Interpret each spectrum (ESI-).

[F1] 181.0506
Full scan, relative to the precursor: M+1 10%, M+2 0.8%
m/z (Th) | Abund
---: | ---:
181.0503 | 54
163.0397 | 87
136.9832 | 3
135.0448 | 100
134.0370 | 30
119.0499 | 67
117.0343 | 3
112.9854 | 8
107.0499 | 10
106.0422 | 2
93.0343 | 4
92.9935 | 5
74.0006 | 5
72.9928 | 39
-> Putatively Hydroxyphenyllactic acid (C9H10O4, [M-H]-): O=C(O)C(O)Cc1ccc(O)cc1 Ambiguous: 4-Hydroxyphenyllactic acid (CC(O)(C(=O)O)c1ccc(O)cc1) fits too. Compound class: Phenylpropanoids and polyketides / Phenylpropanoic acids. Retention time: 332 s. Collision energy 35.
Peak formulas, by exact mass: 72.9928 C2HO3- (C7H8O lost) | 93.0343 C6H5O- (C3H4O3 lost) | 107.0499 C7H7O- (C2H2O3 lost) | 117.0343 C8H5O- (CH2O2 + H2O lost) | 119.0499 C8H7O- (CH2O3 lost) | 134.0370 C8H6O2-• | 135.0448 C8H7O2- (CH2O2 lost) | 163.0397 C9H7O3- (H2O lost) | 181.0503 C9H9O4- (precursor)

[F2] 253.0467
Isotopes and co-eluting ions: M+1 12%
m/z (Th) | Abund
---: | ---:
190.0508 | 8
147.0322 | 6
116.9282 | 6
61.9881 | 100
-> The ion is C10H9N2O6-. Retention time: 345 s. Collision energy 35.

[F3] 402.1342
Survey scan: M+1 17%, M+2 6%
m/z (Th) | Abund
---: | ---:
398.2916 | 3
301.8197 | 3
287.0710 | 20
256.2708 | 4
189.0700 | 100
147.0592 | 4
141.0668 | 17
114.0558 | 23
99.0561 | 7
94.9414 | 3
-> Ion C16H24N3O7S-, likely [M-H]- of C16H25N3O7S; structure open. Likely class: Carboxylic acids and derivatives. Retention time: 404 s. Collision energy 35.
Peak formulas, by exact mass: 99.0561 C4H7N2O- | 114.0558 C5H8NO2- | 141.0668 C6H9N2O2- | 147.0592 C5H11N2OS-
Possible structures for C16H25N3O7S [M-H]- (probability): CSCCC(NC(C)=O)C(=O)NC(CC(=O)O)C(=O)N1CCCC1C(=O)O (in silico), p=23% | none of these, p=77%

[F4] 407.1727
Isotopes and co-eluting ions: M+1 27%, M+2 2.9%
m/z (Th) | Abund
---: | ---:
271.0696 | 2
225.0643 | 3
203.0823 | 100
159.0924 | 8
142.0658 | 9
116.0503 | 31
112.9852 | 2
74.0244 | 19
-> The ion is C22H23N4O4-. Likely class: Carboxylic acids and derivatives. Retention time: 324 s. Collision energy 35.
Peak formulas, by exact mass: 74.0244 C2H4NO2- | 116.0503 C8H6N- | 142.0658 C10H8N- | 159.0924 C10H11N2- | 203.0823 C11H11N2O2-

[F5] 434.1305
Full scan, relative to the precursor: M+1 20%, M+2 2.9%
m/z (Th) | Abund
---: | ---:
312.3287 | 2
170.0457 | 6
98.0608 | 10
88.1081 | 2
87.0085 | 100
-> Tentative composition C17H24NO12-. Retention time: 413 s. Collision energy 35.
Peak formulas, by exact mass: 87.0085 C3H3O3- | 98.0608 C5H8NO- | 170.0457 C7H8NO4-
Possible structures for C17H25NO12 [M-H]- (probability): CC(=O)NC1C(O)CC(O)(C(=O)O)OC1C(OC(C)=O)C(COC(C)=O)OC(C)=O, p=33% | none of these, p=67%

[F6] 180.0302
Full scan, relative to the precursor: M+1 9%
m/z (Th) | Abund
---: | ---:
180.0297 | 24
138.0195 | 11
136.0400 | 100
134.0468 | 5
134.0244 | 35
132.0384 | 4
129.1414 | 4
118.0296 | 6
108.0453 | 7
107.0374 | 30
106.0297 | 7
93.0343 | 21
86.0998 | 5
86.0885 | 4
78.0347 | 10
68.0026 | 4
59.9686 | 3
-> The ion is C8H6NO4-. Retention time: 363 s. Collision energy 35.
Peak formulas, by exact mass: 78.0347 C5H4N- (C3H2O4 lost) | 93.0343 C6H5O- (C2HNO3 lost) | 106.0297 C6H4NO- (C2H2O3 lost) | 107.0374 C6H5NO-• | 108.0453 C6H6NO- (C2O3 lost) | 118.0296 C7H4NO- (CH2O3 lost) | 134.0244 C7H4NO2- (CH2O2 lost) | 136.0400 C7H6NO2- (CO2 lost) | 138.0195 C6H4NO3- (C2H2O lost) | 180.0297 C8H6NO4- (precursor)

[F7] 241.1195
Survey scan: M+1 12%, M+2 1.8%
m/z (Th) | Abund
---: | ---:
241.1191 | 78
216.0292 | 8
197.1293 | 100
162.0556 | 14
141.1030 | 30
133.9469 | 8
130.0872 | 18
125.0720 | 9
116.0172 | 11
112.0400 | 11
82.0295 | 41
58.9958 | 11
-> Ion C11H17N2O4-, likely [M-H]- of C11H18N2O4; structure open. Likely class: Carboxylic acids and derivatives. Retention time: 428 s. Collision energy 35.
Peak formulas, by exact mass: 82.0295 C4H4NO- (C7H13NO3 lost) | 112.0400 C5H6NO2- (C6H11NO2 lost) | 125.0720 C6H9N2O- (C5H8O3 lost) | 130.0872 C6H12NO2- (C5H5NO2 lost) | 141.1030 C7H13N2O- (C4H4O3 lost) | 162.0556 C9H8NO2- (C2H9NO2 lost) | 197.1293 C10H17N2O2- (CO2 lost) | 241.1191 C11H17N2O4- (precursor)
Possible structures for C11H18N2O4 [M-H]- (probability): Pyroglutamylleucine, CC(C)CC(NC(=O)C1CCC(=O)N1)C(=O)O, p=43% | PyroglutamylIsoleucine, CCC(C)C(NC(=O)C1CCC(=O)N1)C(=O)O, p=10% | none of these, p=47%

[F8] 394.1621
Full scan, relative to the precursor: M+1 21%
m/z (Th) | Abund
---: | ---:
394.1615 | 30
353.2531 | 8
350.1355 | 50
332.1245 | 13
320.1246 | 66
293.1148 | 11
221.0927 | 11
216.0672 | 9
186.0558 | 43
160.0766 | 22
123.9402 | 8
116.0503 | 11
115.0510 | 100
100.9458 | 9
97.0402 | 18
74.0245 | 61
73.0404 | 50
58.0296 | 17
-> The ion is C18H24N3O7-. Likely class: Polypeptides. Retention time: 423 s. Collision energy 35.
Peak formulas, by exact mass: 58.0296 C2H4NO- | 73.0404 C2H5N2O- | 74.0245 C2H4NO2- | 97.0402 C4H5N2O- | 115.0510 C4H7N2O2- | 116.0503 C8H6N- | 160.0766 C10H10NO- | 186.0558 C11H8NO2- | 221.0927 C11H13N2O3- (C7H11NO4 lost) | 320.1246 C15H18N3O5- (C3H6O2 lost) | 332.1245 C16H18N3O5- (C2H6O2 lost) | 350.1355 C16H20N3O6- (C2H4O lost) | 394.1615 C18H24N3O7- (precursor)

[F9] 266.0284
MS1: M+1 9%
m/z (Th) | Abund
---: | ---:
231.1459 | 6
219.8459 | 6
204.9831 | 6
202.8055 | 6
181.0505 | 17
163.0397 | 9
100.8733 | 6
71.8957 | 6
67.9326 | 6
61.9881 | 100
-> The ion is C9H7F3NO5-. This ion alone may not settle the call. Retention time: 336 s. Collision energy 35.

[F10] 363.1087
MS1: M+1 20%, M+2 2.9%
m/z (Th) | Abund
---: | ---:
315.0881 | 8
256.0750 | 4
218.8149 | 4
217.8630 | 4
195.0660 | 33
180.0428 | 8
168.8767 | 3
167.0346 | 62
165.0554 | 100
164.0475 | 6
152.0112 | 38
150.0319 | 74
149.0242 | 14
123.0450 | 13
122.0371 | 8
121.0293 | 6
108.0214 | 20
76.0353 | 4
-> The ion is C18H19O8-. Likely class: Benzene and substituted derivatives. Retention time: 419 s. Collision energy 35.
Peak formulas, by exact mass: 108.0214 C6H4O2-• | 121.0293 C7H5O2- | 123.0450 C7H7O2- | 149.0242 C8H5O3- | 150.0319 C8H6O3-• | 152.0112 C7H4O4-• | 165.0554 C9H9O3- (C9H10O5 lost) | 167.0346 C8H7O4- (C10H12O4 lost) | 195.0660 C10H11O4- (C8H8O4 lost)

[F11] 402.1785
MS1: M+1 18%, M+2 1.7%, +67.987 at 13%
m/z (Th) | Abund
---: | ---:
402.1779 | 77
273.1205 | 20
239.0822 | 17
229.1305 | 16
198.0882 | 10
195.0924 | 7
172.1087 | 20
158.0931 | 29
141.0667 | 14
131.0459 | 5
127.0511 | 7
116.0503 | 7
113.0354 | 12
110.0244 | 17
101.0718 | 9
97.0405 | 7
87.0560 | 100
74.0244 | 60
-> Ion C19H24N5O5-, likely [M-H]- of C19H25N5O5; structure open. Likely class: Polypeptides. Retention time: 359 s. Collision energy 35.
Peak formulas, by exact mass: 74.0244 C2H4NO2- | 87.0560 C3H7N2O- | 97.0405 C4H5N2O- | 101.0718 C4H9N2O- | 110.0244 C5H4NO2- | 113.0354 C4H5N2O2- | 116.0503 C8H6N- | 127.0511 C5H7N2O2- | 131.0459 C4H7N2O3- | 141.0667 C6H9N2O2- | 158.0931 C6H12N3O2- | 172.1087 C7H14N3O2- | 195.0924 C13H11N2- | 198.0882 C8H12N3O3- | 229.1305 C9H17N4O3- (C10H7NO2 lost) | 239.0822 C14H11N2O2- (C5H13N3O3 lost) | 273.1205 C10H17N4O5- (C9H7N lost) | 402.1779 C19H24N5O5- (precursor)
Possible structures for C19H25N5O5 [M-H]- (probability): CC(N)C(=O)NC(C)C(=O)NC(Cc1c[nH]c2ccccc12)C(=O)NCC(=O)O (in silico), p=22% | none of these, p=78%

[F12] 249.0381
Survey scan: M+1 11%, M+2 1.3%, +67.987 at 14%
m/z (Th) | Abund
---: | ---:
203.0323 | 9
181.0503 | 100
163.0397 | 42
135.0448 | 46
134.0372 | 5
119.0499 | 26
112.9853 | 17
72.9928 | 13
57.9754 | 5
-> The ion is C10H10NaO6-. This ion alone may not settle the call. Retention time: 334 s. Collision energy 35.
Peak formulas, by exact mass: 72.9928 C2HO3- (C8H9NaO3 lost) | 112.9853 C2H2NaO4- (C8H8O2 lost) | 119.0499 C8H7O- (C2H3NaO5 lost) | 135.0448 C8H7O2- (C2H3NaO4 lost) | 163.0397 C9H7O3- (CH3NaO3 lost) | 181.0503 C9H9O4- (CHNaO2 lost) | 203.0323 C9H8NaO4- (CH2O2 lost)

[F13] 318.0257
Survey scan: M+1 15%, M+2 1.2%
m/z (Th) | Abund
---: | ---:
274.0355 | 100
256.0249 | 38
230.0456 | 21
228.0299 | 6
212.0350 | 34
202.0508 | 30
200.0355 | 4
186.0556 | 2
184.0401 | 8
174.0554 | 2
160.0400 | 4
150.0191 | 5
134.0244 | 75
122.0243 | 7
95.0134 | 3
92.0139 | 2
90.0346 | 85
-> Ion C14H8NO8-, likely [M-H]- of C14H9NO8; structure open. Retention time: 433 s. Collision energy 35.
Peak formulas, by exact mass: 90.0346 C6H4N- | 122.0243 C6H4NO2- (C8H4O6 lost) | 134.0244 C7H4NO2- (C7H4O6 lost) | 150.0191 C7H4NO3- (C7H4O5 lost) | 184.0401 C11H6NO2- (C3H2O6 lost) | 202.0508 C11H8NO3- (C3O5 lost) | 230.0456 C12H8NO4- (C2O4 lost) | 274.0355 C13H8NO6- (CO2 lost)

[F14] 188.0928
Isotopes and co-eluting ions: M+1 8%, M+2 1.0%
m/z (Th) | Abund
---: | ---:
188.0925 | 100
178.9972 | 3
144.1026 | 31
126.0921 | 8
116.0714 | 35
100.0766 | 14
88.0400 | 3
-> Putatively N-Lactoyl-valine (N-Lac-Val) (C8H15NO4, [M-H]-): CC(O)C(O)=NC(C(=O)O)C(C)C. Belongs to Carboxylic acids and derivatives. Retention time: 403 s. Collision energy 35.
Peak formulas, by exact mass: 88.0400 C3H6NO2- (C5H8O2 lost) | 100.0766 C5H10NO- (C3H4O3 lost) | 116.0714 C5H10NO2- (C3H4O2 lost) | 126.0921 C7H12NO- (CH2O3 lost) | 144.1026 C7H14NO2- (CO2 lost) | 188.0925 C8H14NO4- (precursor)

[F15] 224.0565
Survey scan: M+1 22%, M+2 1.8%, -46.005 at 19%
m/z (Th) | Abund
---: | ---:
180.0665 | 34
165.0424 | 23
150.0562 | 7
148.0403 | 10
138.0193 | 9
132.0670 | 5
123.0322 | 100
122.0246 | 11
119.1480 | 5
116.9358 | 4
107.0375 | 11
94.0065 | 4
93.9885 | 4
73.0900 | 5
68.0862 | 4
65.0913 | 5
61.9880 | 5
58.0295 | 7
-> The ion is C10H10NO5-. Likely class: Benzene and substituted derivatives. Retention time: 402 s. Collision energy 35.
Peak formulas, by exact mass: 58.0295 C2H4NO- (C8H6O4 lost) | 107.0375 C6H5NO-• | 122.0246 C6H4NO2- (C4H6O3 lost) | 123.0322 C6H5NO2-• | 138.0193 C6H4NO3- (C4H6O2 lost) | 148.0403 C8H6NO2- (C2H4O3 lost) | 150.0562 C8H8NO2- (C2H2O3 lost) | 165.0424 C8H7NO3-• | 180.0665 C9H10NO3- (CO2 lost)

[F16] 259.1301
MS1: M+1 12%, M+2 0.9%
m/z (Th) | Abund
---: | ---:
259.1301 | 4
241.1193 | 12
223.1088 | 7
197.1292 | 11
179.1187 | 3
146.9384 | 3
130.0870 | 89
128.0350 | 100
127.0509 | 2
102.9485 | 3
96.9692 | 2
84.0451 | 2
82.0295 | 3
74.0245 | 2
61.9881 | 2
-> The ion is C11H19N2O5-. Likely class: Carboxylic acids and derivatives. Retention time: 359 s. Collision energy 35.
Peak formulas, by exact mass: 128.0350 C5H6NO3- (C6H13NO2 lost) | 130.0870 C6H12NO2- (C5H7NO3 lost) | 197.1292 C10H17N2O2- (CH2O3 lost) | 223.1088 C11H15N2O3- (2 H2O lost) | 241.1193 C11H17N2O4- (H2O lost) | 259.1301 C11H19N2O5- (precursor)

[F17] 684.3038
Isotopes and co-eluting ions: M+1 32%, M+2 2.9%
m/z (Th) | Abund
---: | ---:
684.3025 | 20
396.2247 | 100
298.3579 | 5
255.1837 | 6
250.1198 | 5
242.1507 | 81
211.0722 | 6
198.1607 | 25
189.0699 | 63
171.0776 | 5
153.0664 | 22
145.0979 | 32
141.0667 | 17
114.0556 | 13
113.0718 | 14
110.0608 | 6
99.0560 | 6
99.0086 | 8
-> Ion C29H46N7O10S-, likely [M-H]- of C29H47N7O10S; structure open. Likely class: Polypeptides. Retention time: 355 s. Collision energy 35.
Peak formulas, by exact mass: 99.0086 C4H3O3- | 99.0560 C4H7N2O- | 110.0608 C6H8NO- | 113.0718 C5H9N2O- | 114.0556 C5H8NO2- | 141.0667 C6H9N2O2- | 145.0979 C6H13N2O2- | 153.0664 C7H9N2O2- | 171.0776 C7H11N2O3- | 198.1607 C10H20N3O- | 211.0722 C9H11N2O4- | 242.1507 C11H20N3O3- | 250.1198 C12H16N3O3- | 396.2247 C18H30N5O5- | 684.3025 C29H46N7O10S- (precursor)
Possible structures for C29H47N7O10S [M-H]- (probability): CSCCC(NC(C)=O)C(=O)NC(CC(=O)O)C(=O)N1CCCC1C(=O)NCC(=O)N1CCCC1C(=O)NC(CCCCN)C(=O)O (in silico), p=19% | none of these, p=81%

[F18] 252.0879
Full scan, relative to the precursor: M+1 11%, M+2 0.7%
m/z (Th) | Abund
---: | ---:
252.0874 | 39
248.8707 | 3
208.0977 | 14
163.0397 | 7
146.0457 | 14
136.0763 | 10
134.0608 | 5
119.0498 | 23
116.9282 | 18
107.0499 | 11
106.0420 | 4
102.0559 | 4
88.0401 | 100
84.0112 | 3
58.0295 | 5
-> Level 2: N-Lactoyl-tyrosine (N-Lac-Tyr) | C12H15NO5 | [M-H]- | CC(O)C(O)=NC(Cc1ccc(O)cc1)C(=O)O Isomers are not excluded. (Organic acids and derivatives > Carboxylic acids and derivatives). Retention time: 380 s. Collision energy 35.
Peak formulas, by exact mass: 58.0295 C2H4NO- (C10H10O4 lost) | 88.0401 C3H6NO2- (C9H8O3 lost) | 102.0559 C4H8NO2- (C8H6O3 lost) | 107.0499 C7H7O- (C5H7NO4 lost) | 119.0498 C8H7O- (C4H7NO4 lost) | 134.0608 C8H8NO- (C4H6O4 lost) | 136.0763 C8H10NO- (C4H4O4 lost) | 146.0457 C5H8NO4- (C7H6O lost) | 163.0397 C9H7O3- (C3H7NO2 lost) | 208.0977 C11H14NO3- (CO2 lost) | 252.0874 C12H14NO5- (precursor)

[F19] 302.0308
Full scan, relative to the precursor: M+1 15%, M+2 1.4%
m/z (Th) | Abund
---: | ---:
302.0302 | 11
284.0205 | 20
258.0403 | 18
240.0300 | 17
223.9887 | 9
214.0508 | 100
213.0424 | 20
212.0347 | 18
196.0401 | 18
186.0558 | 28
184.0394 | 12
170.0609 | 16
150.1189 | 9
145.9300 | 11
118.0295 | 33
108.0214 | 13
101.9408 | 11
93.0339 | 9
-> Ion C14H8NO7-, likely [M-H]- of C14H9NO7; structure open. Retention time: 358 s. Collision energy 35.
Peak formulas, by exact mass: 108.0214 C6H4O2-• | 118.0295 C7H4NO- (C7H4O6 lost) | 170.0609 C11H8NO- (C3O6 lost) | 184.0394 C11H6NO2- (C3H2O5 lost) | 186.0558 C11H8NO2- (C3O5 lost) | 213.0424 C12H7NO3-• | 214.0508 C12H8NO3- (C2O4 lost) | 258.0403 C13H8NO5- (CO2 lost) | 302.0302 C14H8NO7- (precursor)

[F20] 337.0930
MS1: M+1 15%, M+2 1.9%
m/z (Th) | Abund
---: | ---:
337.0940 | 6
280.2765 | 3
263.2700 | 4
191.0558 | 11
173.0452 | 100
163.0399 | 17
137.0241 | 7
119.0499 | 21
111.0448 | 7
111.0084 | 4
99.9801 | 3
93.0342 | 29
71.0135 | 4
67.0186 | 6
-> Putatively 4-P-Coumaroylquinic acid (C16H18O8, [M-H]-): O=C(C=Cc1ccc(O)cc1)OC1C(O)CC(O)(C(=O)O)CC1O No standard was run, so an isomer is possible. Belongs to Organic oxygen compounds > Organooxygen compounds. Retention time: 421 s. Collision energy 35.
Peak formulas, by exact mass: 67.0186 C4H3O- | 71.0135 C3H3O2- | 93.0342 C6H5O- | 111.0084 C5H3O3- | 111.0448 C6H7O2- | 119.0499 C8H7O- | 137.0241 C7H5O3- | 163.0399 C9H7O3- coumarate | 173.0452 C7H9O5- (C9H8O3 lost) | 191.0558 C7H11O6- quinate | 337.0940 C16H17O8- (precursor)

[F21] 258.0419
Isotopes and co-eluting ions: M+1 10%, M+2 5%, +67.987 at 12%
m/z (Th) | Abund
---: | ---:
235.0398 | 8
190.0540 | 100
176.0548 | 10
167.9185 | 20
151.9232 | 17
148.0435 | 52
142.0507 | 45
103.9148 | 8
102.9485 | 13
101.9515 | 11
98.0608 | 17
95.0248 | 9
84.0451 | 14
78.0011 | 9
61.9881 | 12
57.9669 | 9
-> The ion is C8H13NNaO5S-. Likely class: Carboxylic acids and derivatives. This ion alone may not settle the call. Retention time: 341 s. Collision energy 35.
Peak formulas, by exact mass: 78.0011 CH4NOS- (C7H9NaO4 lost) | 84.0451 C4H6NO- (C4H7NaO4S lost) | 98.0608 C5H8NO- (C3H5NaO4S lost) | 142.0507 C6H8NO3- (C2H5NaO2S lost) | 148.0435 C5H10NO2S- (C3H3NaO3 lost) | 190.0540 C7H12NO3S- (CHNaO2 lost)

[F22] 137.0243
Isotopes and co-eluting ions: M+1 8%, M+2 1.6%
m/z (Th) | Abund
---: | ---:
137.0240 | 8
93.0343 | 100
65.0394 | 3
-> Ion C7H5O3-, likely [M-H]- of C7H6O3; structure open. Retention time: 358 s. Collision energy 35.
Peak formulas, by exact mass: 93.0343 C6H5O- (CO2 lost) | 137.0240 C7H5O3- (precursor)
Possible structures for C7H6O3 [M-H]- (probability): Salicylic acid, O=C(O)c1ccccc1O, p=27% | 4-Hydroxybenzoic acid, O=C(O)c1ccc(O)cc1, p=13% | 5-oxocyclohexa-1,3-diene-1-carboxylic acid, O=C1C=CC=C(C(=O)O)C1, p=4% | none of these, p=56%

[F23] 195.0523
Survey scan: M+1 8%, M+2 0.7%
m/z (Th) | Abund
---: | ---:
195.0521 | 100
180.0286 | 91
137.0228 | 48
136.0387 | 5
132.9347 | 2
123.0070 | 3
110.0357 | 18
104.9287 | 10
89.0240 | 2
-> The ion is C7H7N4O3-. Retention time: 330 s. Collision energy 35.
Peak formulas, by exact mass: 110.0357 C4H4N3O- (C3H3NO2 lost) | 137.0228 C5H3N3O2-• | 180.0286 C6H4N4O3-• | 195.0521 C7H7N4O3- (precursor)

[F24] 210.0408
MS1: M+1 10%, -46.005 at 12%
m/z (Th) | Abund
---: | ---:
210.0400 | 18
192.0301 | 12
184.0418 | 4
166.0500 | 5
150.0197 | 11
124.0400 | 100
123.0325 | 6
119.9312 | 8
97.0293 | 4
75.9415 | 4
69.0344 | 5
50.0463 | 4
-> The ion is C9H8NO5-. Likely class: Benzene and substituted derivatives. Retention time: 387 s. Collision energy 35.
Peak formulas, by exact mass: 69.0344 C4H5O- (C5H3NO4 lost) | 97.0293 C5H5O2- (C4H3NO3 lost) | 124.0400 C6H6NO2- (C3H2O3 lost) | 150.0197 C7H4NO3- (C2H4O2 lost) | 166.0500 C8H8NO3- (CO2 lost) | 192.0301 C9H6NO4- (H2O lost) | 210.0400 C9H8NO5- (precursor)

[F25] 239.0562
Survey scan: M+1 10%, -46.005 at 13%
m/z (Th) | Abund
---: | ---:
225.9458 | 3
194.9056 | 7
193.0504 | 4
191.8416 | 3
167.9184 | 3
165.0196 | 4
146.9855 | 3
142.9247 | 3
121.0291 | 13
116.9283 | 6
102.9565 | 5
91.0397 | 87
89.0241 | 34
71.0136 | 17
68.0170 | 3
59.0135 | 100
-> The ion is C11H11O6-. Likely class: Benzene and substituted derivatives. Retention time: 391 s. Collision energy 35.
Peak formulas, by exact mass: 59.0135 C2H3O2- (C9H8O4 lost) | 71.0136 C3H3O2- (C8H8O4 lost) | 89.0241 C3H5O3- (C8H6O3 lost) | 91.0397 C3H7O3- (C8H4O3 lost) | 121.0291 C7H5O2- (C4H6O4 lost) | 165.0196 C8H5O4- (C3H6O2 lost)

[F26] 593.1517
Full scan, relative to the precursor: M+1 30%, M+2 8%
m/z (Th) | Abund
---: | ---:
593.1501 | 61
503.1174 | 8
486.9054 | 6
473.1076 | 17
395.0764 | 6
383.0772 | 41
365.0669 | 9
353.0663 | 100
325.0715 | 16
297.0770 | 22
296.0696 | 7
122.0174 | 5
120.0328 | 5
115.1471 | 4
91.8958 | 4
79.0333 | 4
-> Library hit: Vicenin 2; C27H30O15; [M-H]-; O=c1cc(-c2ccc(O)cc2)oc2c(C3OC(CO)C(O)C(O)C3O)c(O)c(C3OC(CO)C(O)C(O)C3O)c(O)c12. Ambiguous: 5,7-dihydroxy-3-(4-hydroxyphenyl)-6,8-bis[3,4,5-trihydroxy-6-(hydroxymethyl)oxan-2-yl]chromen-4-one (O=c1c(-c2ccc(O)cc2)coc2c(C3OC(CO)C(O)C(O)C3O)c(O)c(C3OC(CO)C(O)C(O)C3O)c(O)c12) fits too. Class: Flavonoids. Retention time: 425 s. Collision energy 35.
Peak formulas, by exact mass: 297.0770 C17H13O5- | 325.0715 C18H13O6- | 353.0663 C19H13O7- | 383.0772 C20H15O8- | 395.0764 C21H15O8- (C6H14O7 lost) | 473.1076 C23H21O11- (C4H8O4 lost) | 503.1174 C24H23O12- (C3H6O3 lost) | 593.1501 C27H29O15- (precursor)

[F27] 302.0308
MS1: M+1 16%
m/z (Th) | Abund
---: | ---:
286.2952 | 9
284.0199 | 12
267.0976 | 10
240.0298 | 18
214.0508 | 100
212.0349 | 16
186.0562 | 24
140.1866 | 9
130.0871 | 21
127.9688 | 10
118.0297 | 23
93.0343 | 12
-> Ion C14H8NO7-, likely [M-H]- of C14H9NO7; structure open. Retention time: 336 s. Collision energy 35.
Peak formulas, by exact mass: 118.0297 C7H4NO- (C7H4O6 lost) | 186.0562 C11H8NO2- (C3O5 lost) | 214.0508 C12H8NO3- (C2O4 lost)

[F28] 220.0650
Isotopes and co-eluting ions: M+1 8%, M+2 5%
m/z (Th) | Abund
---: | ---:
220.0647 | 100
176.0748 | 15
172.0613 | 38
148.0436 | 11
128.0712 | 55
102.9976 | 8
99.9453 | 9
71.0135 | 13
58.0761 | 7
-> Ion C8H14NO4S-, likely [M-H]- of C8H15NO4S; structure open. Likely class: Carboxylic acids and derivatives. Retention time: 369 s. Collision energy 35.
Peak formulas, by exact mass: 71.0135 C3H3O2- (C5H11NO2S lost) | 128.0712 C6H10NO2- (C2H4O2S lost) | 148.0436 C5H10NO2S- (C3H4O2 lost) | 172.0613 C7H10NO4- (CH4S lost) | 176.0748 C7H14NO2S- (CO2 lost) | 220.0647 C8H14NO4S- (precursor)
Possible structures for C8H15NO4S [M-H]- (probability): N-lactoyl-Methionine, CSCCC(NC(=O)C(C)O)C(=O)O, p=13% | 2-(1-carboxyethylamino)-4-methylsulfanylbutanoic acid, CSCCC(NC(C)C(=O)O)C(=O)O, p=10% | none of these, p=77%

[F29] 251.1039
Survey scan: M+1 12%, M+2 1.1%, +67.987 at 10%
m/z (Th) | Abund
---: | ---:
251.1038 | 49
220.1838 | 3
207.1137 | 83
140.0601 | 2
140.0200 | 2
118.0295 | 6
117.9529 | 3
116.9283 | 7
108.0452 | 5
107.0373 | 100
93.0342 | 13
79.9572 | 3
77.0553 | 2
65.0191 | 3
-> Ion C12H15N2O4-, likely [M-H]- of C12H16N2O4; structure open. Retention time: 373 s. Collision energy 35.
Peak formulas, by exact mass: 93.0342 C6H5O- (C6H10N2O3 lost) | 107.0373 C6H5NO-• | 108.0452 C6H6NO- (C6H9NO3 lost) | 118.0295 C7H4NO- (C5H11NO3 lost) | 207.1137 C11H15N2O2- (CO2 lost) | 251.1038 C12H15N2O4- (precursor)
Possible structures for C12H16N2O4 [M-H]- (probability): CC(C)C(N)C(=O)Nc1ccc(O)c(C(=O)O)c1, p=24% | none of these, p=76%

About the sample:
Organism or sample type: Homo sapiens
Mass spectrometer: Thermo Fusion Tribrid Orbitrap
Clinical group: ulcerative colitis
Treatment: before FMT-AID
Material: colon biopsy
Sample: chromatography: Reversed phase; ACQUITY UPLC CSH C18 (100 x 1 mm, 1.7 um); factor: Pre-FMT; sample source: Biopsy
Project: Assessment of the effects of Faecal microbiota transplantation with anti-inflammatory diet (FMT-AID) on mucosal metabolome in patients with ulcerative colitis.
Accession: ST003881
